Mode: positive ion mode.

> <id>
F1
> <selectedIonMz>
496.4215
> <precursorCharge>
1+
87.0441; 2
89.0597; 100
133.0860; 61
177.1124; 13
195.1228; 6 C8H19O5+
239.1492; 6 C10H23O6+
283.1755; 78 C12H27O7+
END
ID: C26H58NO7+; most likely C26H54O7 as [M+NH4]+. No structure assigned. tR 681 s.
Chance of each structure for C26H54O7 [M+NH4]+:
  3,6,9,12,15,18-Hexaoxadotriacontan-1-ol, CCCCCCCCCCCCCCOCCOCCOCCOCCOCCOCCO: 0.30
  CCCCCCCCCCCCC(C)OCCOCCOCCOCCOCCOCCO (in silico): 0.07
  not listed: 0.63

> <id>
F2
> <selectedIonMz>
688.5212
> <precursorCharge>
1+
87.0439; 11 C4H7O2+
89.0596; 100 C4H9O2+
125.0960; 4
131.0703; 3
133.0859; 62 C6H13O3+
177.1122; 14 C8H17O4+
221.1387; 4
279.1961; 3
283.1758; 3
421.2956; 3
459.2802; 2
461.3265; 5
503.3062; 23 C22H47O12+ (C12H27N lost)
617.4041; 2
688.5200; 3 C34H74NO12+ (precursor)
END
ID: C34H74NO12+; most likely C34H70O12 as [M+NH4]+. No structure assigned. tR 697 s.
Chance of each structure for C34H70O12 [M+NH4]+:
  CCCCCCCCCCCCOCCOCCOCCOCCOCCOCCOCCOCCOCCOCCOCCO: 0.36
  CCCCCCCCCCC(C)OCCOCCOCCOCCOCCOCCOCCOCCOCCOCCOCCO (in silico): 0.04
  not listed: 0.60

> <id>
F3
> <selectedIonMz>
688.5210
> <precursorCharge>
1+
87.0440; 10 C4H7O2+
89.0596; 100 C4H9O2+
131.0703; 4 C6H11O3+
133.0859; 62 C6H13O3+
149.0596; 3
177.1123; 14 C8H17O4+
221.1388; 4 C10H21O5+
283.1759; 3 C12H27O7+
459.2798; 2 C20H43O11+
503.3060; 22 C22H47O12+ (C12H27N lost)
688.5195; 3 C34H74NO12+ (precursor)
END
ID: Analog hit: Polidocanol | CCCCCCCCCCCCOCCOCCOCCOCCOCCOCCOCCOCCOCCO | [M+NH4]+ | delta +88.0524 | +C4H8O2. That gives C34H70O12 ([M+NH4]+). The formula is firmer than the structure. tR 718 s.

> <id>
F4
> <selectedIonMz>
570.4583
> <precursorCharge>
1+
87.0440; 4 C4H7O2+
89.0597; 100 C4H9O2+
133.0860; 64 C6H13O3+
177.1123; 15 C8H17O4+
221.1386; 3
239.1492; 2
283.1757; 4 C12H27O7+
327.2015; 5 C14H31O8+
371.2279; 44 C16H35O9+ (C13H29N lost)
END
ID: C29H64NO9+; most likely C29H60O9 as [M+NH4]+. No structure assigned. tR 687 s.
Chance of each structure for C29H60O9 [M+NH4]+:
  CCCCCCCCCCCC(C)OCCOCCOCCOCCOCCOCCOCCOCCO: 0.26
  CCCCCCCCCCCCCOCCOCCOCCOCCOCCOCCOCCOCCO: 0.14
  CCCCCCCCCCC(CC)OCCOCCOCCOCCOCCOCCOCCOCCO (in silico): 0.04
  CCCCCCC(CCCCCC)OCCOCCOCCOCCOCCOCCOCCOCCO (in silico): 0.03
  not listed: 0.53

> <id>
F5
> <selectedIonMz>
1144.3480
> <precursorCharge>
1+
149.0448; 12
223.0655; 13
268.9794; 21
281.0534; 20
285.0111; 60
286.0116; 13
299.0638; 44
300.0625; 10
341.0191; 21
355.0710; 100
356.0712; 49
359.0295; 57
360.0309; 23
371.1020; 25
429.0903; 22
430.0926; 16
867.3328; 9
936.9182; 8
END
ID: Not annotated. tR 706 s.

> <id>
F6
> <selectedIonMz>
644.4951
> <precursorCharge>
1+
87.0440; 8 C4H7O2+
89.0596; 100 C4H9O2+
131.0703; 3 C6H11O3+
133.0860; 62 C6H13O3+
177.1123; 14 C8H17O4+
221.1388; 4 C10H21O5+
371.2284; 2 C16H35O9+
415.2548; 3 C18H39O10+
459.2800; 26 C20H43O11+ (C12H27N lost)
644.4921; 2 C32H70NO11+ (precursor)
END
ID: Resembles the [M+NH4]+ spectrum of Polidocanol (CCCCCCCCCCCCOCCOCCOCCOCCOCCOCCOCCOCCOCCO, m/z 600.4681); the precursor differs by +C2H4O. Formula C32H66O11, [M+NH4]+. The link is tentative. tR 715 s.

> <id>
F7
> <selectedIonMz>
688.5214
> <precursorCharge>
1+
87.0440; 11 C4H7O2+
89.0597; 100 C4H9O2+
131.0704; 3 C6H11O3+
133.0860; 65 C6H13O3+
177.1124; 14 C8H17O4+
221.1389; 3 C10H21O5+
283.1761; 2 C12H27O7+
459.2808; 2 C20H43O11+
461.3269; 2
503.3068; 23 C22H47O12+ (C12H27N lost)
688.5227; 3 C34H74NO12+ (precursor)
END
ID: Level 3: related to the [M+NH4]+ ion of Polidocanol, CCCCCCCCCCCCOCCOCCOCCOCCOCCOCCOCCOCCOCCO, with +C4H8O2 (+88.0524 Da). That gives C34H70O12 ([M+NH4]+). Treat the relationship as a lead only. tR 693 s.

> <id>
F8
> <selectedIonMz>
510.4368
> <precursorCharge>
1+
71.0854; 7 C5H11+
85.1009; 5 C6H13+
87.0439; 9 C4H7O2+
89.0596; 100
97.1012; 2
103.0388; 10 C4H7O3+
103.0753; 3
133.0860; 57
177.1125; 12
195.1234; 5 C8H19O5+
211.2060; 6 C14H27O+
221.1392; 3
239.1499; 5 C10H23O6+
254.2473; 2
283.1765; 65 C12H27O7+
297.1563; 4
300.3121; 3
510.4359; 4 C27H60NO7+ (precursor)
END
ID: C27H60NO7+; most likely C27H56O7 as [M+NH4]+. No structure assigned. tR 709 s.
Chance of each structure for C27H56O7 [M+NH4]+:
  CCCCCCCCCCCCCCCOCCOCCOCCOCCOCCOCCO: 0.36
  CCCCCCCCCCCCCC(C)OCCOCCOCCOCCOCCOCCO (in silico): 0.07
  not listed: 0.57

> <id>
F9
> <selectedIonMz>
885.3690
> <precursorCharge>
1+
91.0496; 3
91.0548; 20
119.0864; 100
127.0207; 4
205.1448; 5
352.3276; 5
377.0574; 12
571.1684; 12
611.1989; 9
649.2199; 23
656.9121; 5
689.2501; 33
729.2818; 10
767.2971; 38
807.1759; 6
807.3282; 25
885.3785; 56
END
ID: Unknown. tR 690 s.

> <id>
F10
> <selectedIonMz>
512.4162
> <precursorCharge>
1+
87.0440; 3
89.0597; 100 C4H9O2+
133.0860; 65 C6H13O3+
177.1123; 12 C8H17O4+
221.1388; 2
239.1492; 4
283.1758; 5 C12H27O7+
327.2016; 49 C14H31O8+ (C12H27N lost)
END
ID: C26H58NO8+; most likely C26H54O8 as [M+NH4]+. No structure assigned. Class: Organooxygen compounds. tR 712 s.
Chance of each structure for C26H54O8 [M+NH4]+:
  Dodecylheptaglycol, CCCCCCCCCCCCOCCOCCOCCOCCOCCOCCOCCO: 0.30
  CCCCCCCCCCC(C)OCCOCCOCCOCCOCCOCCOCCO (in silico): 0.05
  not listed: 0.65

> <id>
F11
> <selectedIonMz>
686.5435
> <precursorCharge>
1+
85.1012; 4 C6H13+
87.0439; 13 C4H7O2+
89.0596; 100 C4H9O2+
103.0391; 6 C4H7O3+
117.0905; 6 C6H13O2+
131.0706; 3
133.0860; 65 C6H13O3+
177.1124; 14 C8H17O4+
211.2066; 6 C14H27O+
218.2130; 3
221.1390; 4
276.7073; 3
349.8480; 3
415.2580; 4
459.2819; 30 C20H43O11+
686.5470; 10 C35H76NO11+ (precursor)
END
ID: C35H76NO11+; most likely C35H72O11 as [M+NH4]+. No structure assigned. tR 692 s.
Chance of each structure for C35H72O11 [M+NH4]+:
  CCCCCCCCCCCCCCCOCCOCCOCCOCCOCCOCCOCCOCCOCCOCCO: 0.33
  CCCCCCCCCCCCCC(C)OCCOCCOCCOCCOCCOCCOCCOCCOCCOCCO (in silico): 0.04
  not listed: 0.63

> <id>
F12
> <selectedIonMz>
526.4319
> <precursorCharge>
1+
87.0440; 3
89.0597; 100
133.0860; 67
177.1123; 13
221.1388; 3
239.1493; 5 C10H23O6+
283.1758; 4 C12H27O7+
327.2017; 54 C14H31O8+ (C13H29N lost)
END
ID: C27H60NO8+; most likely C27H56O8 as [M+NH4]+. No structure assigned. tR 706 s.
Chance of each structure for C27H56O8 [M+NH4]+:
  CCCCCCCCCCCCCOCCOCCOCCOCCOCCOCCOCCO: 0.19
  CCCCCCCCCCCC(C)OCCOCCOCCOCCOCCOCCOCCO (in silico): 0.10
  not listed: 0.71

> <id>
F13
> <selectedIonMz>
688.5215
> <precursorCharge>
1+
87.0439; 10 C4H7O2+
89.0596; 100 C4H9O2+
131.0702; 3 C6H11O3+
133.0859; 63 C6H13O3+
175.0965; 2 C8H15O4+
177.1122; 14 C8H17O4+
221.1386; 4 C10H21O5+
283.1759; 2 C12H27O7+
459.2799; 3 C20H43O11+
503.3060; 23 C22H47O12+ (C12H27N lost)
688.5204; 4 C34H74NO12+ (precursor)
END
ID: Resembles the [M+NH4]+ spectrum of Polidocanol (CCCCCCCCCCCCOCCOCCOCCOCCOCCOCCOCCOCCOCCO, m/z 600.4681); the precursor differs by +C4H8O2. That gives C34H70O12 ([M+NH4]+). The link is tentative. tR 688 s.

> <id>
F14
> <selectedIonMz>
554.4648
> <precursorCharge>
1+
87.0437; 7 C4H7O2+
89.0594; 100
103.0386; 11 C4H7O3+
133.0856; 65
177.1120; 12
211.2055; 5 C14H27O+
221.1376; 2
239.1486; 5 C10H23O6+
283.1762; 5 C12H27O7+
327.2017; 55 C14H31O8+
341.1820; 4
END
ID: C29H64NO8+; most likely C29H60O8 as [M+NH4]+. No structure assigned. tR 696 s.
Chance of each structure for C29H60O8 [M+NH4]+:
  CCCCCCCCCCCCCCCOCCOCCOCCOCCOCCOCCOCCO: 0.24
  CCCCCCCCCCCCCC(C)OCCOCCOCCOCCOCCOCCOCCO (in silico): 0.06
  not listed: 0.70

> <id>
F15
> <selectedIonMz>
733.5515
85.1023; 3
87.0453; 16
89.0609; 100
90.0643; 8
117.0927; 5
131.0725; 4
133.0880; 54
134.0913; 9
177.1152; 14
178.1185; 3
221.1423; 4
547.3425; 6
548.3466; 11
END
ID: Not annotated. tR 708 s.

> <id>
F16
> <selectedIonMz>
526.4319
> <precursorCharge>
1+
87.0442; 3
89.0598; 100
133.0861; 68
177.1125; 12
221.1390; 3
239.1496; 4 C10H23O6+
283.1762; 5 C12H27O7+
327.2021; 54 C14H31O8+ (C13H29N lost)
END
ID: C27H60NO8+; most likely C27H56O8 as [M+NH4]+. No structure assigned. tR 686 s.
Chance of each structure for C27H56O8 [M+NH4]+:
  CCCCCCCCCCCCCOCCOCCOCCOCCOCCOCCOCCO: 0.19
  CCCCCCCCCCCC(C)OCCOCCOCCOCCOCCOCCOCCO (in silico): 0.10
  not listed: 0.71

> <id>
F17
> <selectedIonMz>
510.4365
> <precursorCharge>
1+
71.0852; 5 C5H11+
81.0696; 2
85.1011; 3
87.0438; 9 C4H7O2+
89.0593; 100
103.0386; 15 C4H7O3+
103.0751; 4
131.0697; 3
133.0855; 59
134.0891; 3
175.0970; 2
177.1121; 16
195.1225; 7 C8H19O5+
211.2057; 8 C14H27O+
239.1490; 9 C10H23O6+
251.1489; 3
283.1753; 63 C12H27O7+
297.1539; 5
END
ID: C27H60NO7+; most likely C27H56O7 as [M+NH4]+. No structure assigned. tR 701 s.
Chance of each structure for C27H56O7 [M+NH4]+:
  CCCCCCCCCCCCCCCOCCOCCOCCOCCOCCOCCO: 0.36
  CCCCCCCCCCCCCC(C)OCCOCCOCCOCCOCCOCCO (in silico): 0.07
  not listed: 0.57

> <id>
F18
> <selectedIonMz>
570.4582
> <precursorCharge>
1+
87.0440; 5 C4H7O2+
89.0597; 100 C4H9O2+
133.0860; 64 C6H13O3+
177.1124; 14 C8H17O4+
221.1387; 2
239.1492; 2
283.1757; 4 C12H27O7+
327.2018; 4 C14H31O8+
371.2280; 44 C16H35O9+ (C13H29N lost)
END
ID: C29H64NO9+; most likely C29H60O9 as [M+NH4]+. No structure assigned. tR 706 s.
Chance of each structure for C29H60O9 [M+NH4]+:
  CCCCCCCCCCCC(C)OCCOCCOCCOCCOCCOCCOCCOCCO: 0.26
  CCCCCCCCCCCCCOCCOCCOCCOCCOCCOCCOCCOCCO: 0.14
  CCCCCCCCCCC(CC)OCCOCCOCCOCCOCCOCCOCCOCCO (in silico): 0.04
  CCCCCCC(CCCCCC)OCCOCCOCCOCCOCCOCCOCCOCCO (in silico): 0.03
  not listed: 0.53

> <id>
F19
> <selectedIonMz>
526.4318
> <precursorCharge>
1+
87.0440; 3
89.0597; 100
133.0860; 68
177.1123; 12
221.1387; 3
239.1491; 4 C10H23O6+
283.1758; 4 C12H27O7+
327.2014; 52 C14H31O8+ (C13H29N lost)
END
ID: C27H60NO8+; most likely C27H56O8 as [M+NH4]+. No structure assigned. tR 715 s.
Chance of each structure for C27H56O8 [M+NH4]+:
  CCCCCCCCCCCCCOCCOCCOCCOCCOCCOCCOCCO: 0.19
  CCCCCCCCCCCC(C)OCCOCCOCCOCCOCCOCCOCCO (in silico): 0.10
  not listed: 0.71

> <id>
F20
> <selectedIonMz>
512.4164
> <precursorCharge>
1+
71.0852; 3
73.0280; 4
85.1008; 2
87.0436; 5 C4H7O2+
89.0593; 100 C4H9O2+
90.0626; 13
133.0854; 57 C6H13O3+
134.0889; 14
177.1118; 10 C8H17O4+
178.1153; 3
221.1380; 3
239.1487; 2
283.1755; 3
284.1787; 2
327.2011; 21 C14H31O8+ (C12H27N lost)
328.2047; 25
END
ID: C26H58NO8+; most likely C26H54O8 as [M+NH4]+. No structure assigned. tR 717 s.
Chance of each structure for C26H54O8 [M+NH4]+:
  Dodecylheptaglycol, CCCCCCCCCCCCOCCOCCOCCOCCOCCOCCOCCO: 0.30
  CCCCCCCCCCC(C)OCCOCCOCCOCCOCCOCCOCCO (in silico): 0.05
  not listed: 0.65

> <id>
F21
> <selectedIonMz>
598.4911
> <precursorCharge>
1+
87.0445; 10 C4H7O2+
89.0602; 100
103.0397; 9 C4H7O3+
103.0759; 3
131.0707; 2
133.0869; 65
177.1136; 15
211.2080; 4
221.1407; 4
283.1776; 4
311.2976; 9
327.2047; 4
371.2316; 40
598.4974; 5
END
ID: C31H68NO9+; most likely C31H64O9 as [M+NH4]+. No structure assigned. tR 696 s.
Chance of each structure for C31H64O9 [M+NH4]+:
  CCCCCCCCCCCCCCCOCCOCCOCCOCCOCCOCCOCCOCCO: 0.26
  CCCCCCCCCCCCCC(C)OCCOCCOCCOCCOCCOCCOCCOCCO (in silico): 0.05
  CC(C)CCCC(C)CCCC(C)CCOCCOCCOCCOCCOCCOCCOCCOCCO: 0.04
  not listed: 0.65

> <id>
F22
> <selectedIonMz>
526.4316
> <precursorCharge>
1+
87.0439; 4
89.0596; 100
90.0630; 19
91.0640; 7
133.0860; 55
134.0894; 18
135.0909; 7
177.1123; 9
178.1158; 4
179.1176; 3
239.1492; 3
283.1768; 2
284.1795; 3
327.2028; 15 C14H31O8+ (C13H29N lost)
328.2060; 21
329.2079; 24
371.2282; 3
END
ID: C27H60NO8+; most likely C27H56O8 as [M+NH4]+. No structure assigned. tR 701 s.
Chance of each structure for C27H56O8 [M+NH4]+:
  CCCCCCCCCCCCCOCCOCCOCCOCCOCCOCCOCCO: 0.18
  CCCCCCCCCCCC(C)OCCOCCOCCOCCOCCOCCOCCO (in silico): 0.06
  not listed: 0.76

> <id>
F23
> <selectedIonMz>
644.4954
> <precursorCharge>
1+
87.0440; 8 C4H7O2+
89.0596; 100 C4H9O2+
131.0703; 2 C6H11O3+
133.0859; 62 C6H13O3+
177.1122; 13 C8H17O4+
221.1387; 3 C10H21O5+
283.1755; 3 C12H27O7+
371.2277; 2 C16H35O9+
415.2543; 3 C18H39O10+
459.2796; 27 C20H43O11+ (C12H27N lost)
644.4943; 2 C32H70NO11+ (precursor)
END
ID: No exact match. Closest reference: Polidocanol, CCCCCCCCCCCCOCCOCCOCCOCCOCCOCCOCCOCCOCCO ([M+NH4]+ 600.4681), shifted by +44.0262 (+C2H4O). That gives C32H66O11 ([M+NH4]+). Treat the relationship as a lead only. tR 688 s.

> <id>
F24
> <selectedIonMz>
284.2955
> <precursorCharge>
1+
57.0697; 18 C4H9+
60.0442; 10 C2H6NO+
60.0808; 4 C3H10N+
71.0854; 4 C5H11+
72.0442; 8 C3H6NO+
83.0851; 2 C6H11+
88.0753; 3 C4H10NO+ (C14H28 lost)
89.0595; 5
90.0629; 2
102.0909; 5 C5H12NO+ (C13H26 lost)
116.1069; 12 C6H14NO+ (C12H24 lost)
130.0651; 14
130.1224; 5 C7H16NO+ (C11H22 lost)
133.0861; 2
284.2955; 100 C18H38NO+ (precursor)
END
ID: C18H38NO+; most likely C18H37NO as [M+H]+. No structure assigned. tR 710 s.
Chance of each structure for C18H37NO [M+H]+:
  N,N-dimethylhexadecanamide, CCCCCCCCCCCCCCCC(=O)N(C)C: 0.49
  not listed: 0.51

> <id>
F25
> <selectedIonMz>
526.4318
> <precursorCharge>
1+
87.0440; 4
89.0596; 100
133.0859; 70
177.1122; 12
221.1385; 3
239.1492; 5 C10H23O6+
283.1757; 5 C12H27O7+
327.2014; 54 C14H31O8+ (C13H29N lost)
END
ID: C27H60NO8+; most likely C27H56O8 as [M+NH4]+. No structure assigned. tR 719 s.
Chance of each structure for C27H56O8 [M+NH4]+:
  CCCCCCCCCCCCCOCCOCCOCCOCCOCCOCCOCCO: 0.19
  CCCCCCCCCCCC(C)OCCOCCOCCOCCOCCOCCOCCO (in silico): 0.10
  not listed: 0.71

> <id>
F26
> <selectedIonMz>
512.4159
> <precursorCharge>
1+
87.0440; 3
89.0596; 100 C4H9O2+
133.0859; 67 C6H13O3+
177.1123; 12 C8H17O4+
221.1388; 3
239.1493; 5 C10H23O6+
283.1759; 5 C12H27O7+
327.2017; 53 C14H31O8+ (C12H27N lost)
END
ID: C26H58NO8+; most likely C26H54O8 as [M+NH4]+. No structure assigned. tR 701 s.
Chance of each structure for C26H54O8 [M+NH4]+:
  Dodecylheptaglycol, CCCCCCCCCCCCOCCOCCOCCOCCOCCOCCOCCO: 0.30
  CCCCCCCCCCC(C)OCCOCCOCCOCCOCCOCCOCCO (in silico): 0.05
  not listed: 0.65

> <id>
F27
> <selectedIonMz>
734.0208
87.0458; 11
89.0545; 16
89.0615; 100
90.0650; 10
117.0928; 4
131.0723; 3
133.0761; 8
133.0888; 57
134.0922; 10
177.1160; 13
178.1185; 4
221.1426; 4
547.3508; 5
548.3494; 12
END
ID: Unknown. tR 710 s.

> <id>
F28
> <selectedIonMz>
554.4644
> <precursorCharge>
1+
73.0651; 4 C4H9O+
83.0860; 3
85.1016; 7 C6H13+
87.0445; 9 C4H7O2+
89.0602; 100
97.1018; 4
103.0397; 7 C4H7O3+
117.0919; 4 C6H13O2+
133.0869; 61
177.1135; 14
211.2082; 6
221.1404; 3
239.1512; 3
283.1782; 5
327.2050; 32
343.3222; 2
537.4427; 4
554.4659; 4 C29H64NO8+ (precursor)
END
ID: C29H64NO8+; most likely C29H60O8 as [M+NH4]+. No structure assigned. tR 708 s.
Chance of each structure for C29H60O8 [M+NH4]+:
  CCCCCCCCCCCCCCCOCCOCCOCCOCCOCCOCCOCCO: 0.48
  not listed: 0.52

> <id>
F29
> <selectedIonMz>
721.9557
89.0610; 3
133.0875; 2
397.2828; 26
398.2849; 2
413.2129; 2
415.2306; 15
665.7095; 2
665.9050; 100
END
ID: Not annotated. tR 707 s.

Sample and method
Species: Burkholderia
Instrument: Orbitrap ID-X
Study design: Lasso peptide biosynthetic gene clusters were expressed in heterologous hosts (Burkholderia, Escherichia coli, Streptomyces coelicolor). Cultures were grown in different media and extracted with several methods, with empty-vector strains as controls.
Extract: butanol
Method: Orbitrap ID-X LC-MS/MS
Medium: 2S4G
Data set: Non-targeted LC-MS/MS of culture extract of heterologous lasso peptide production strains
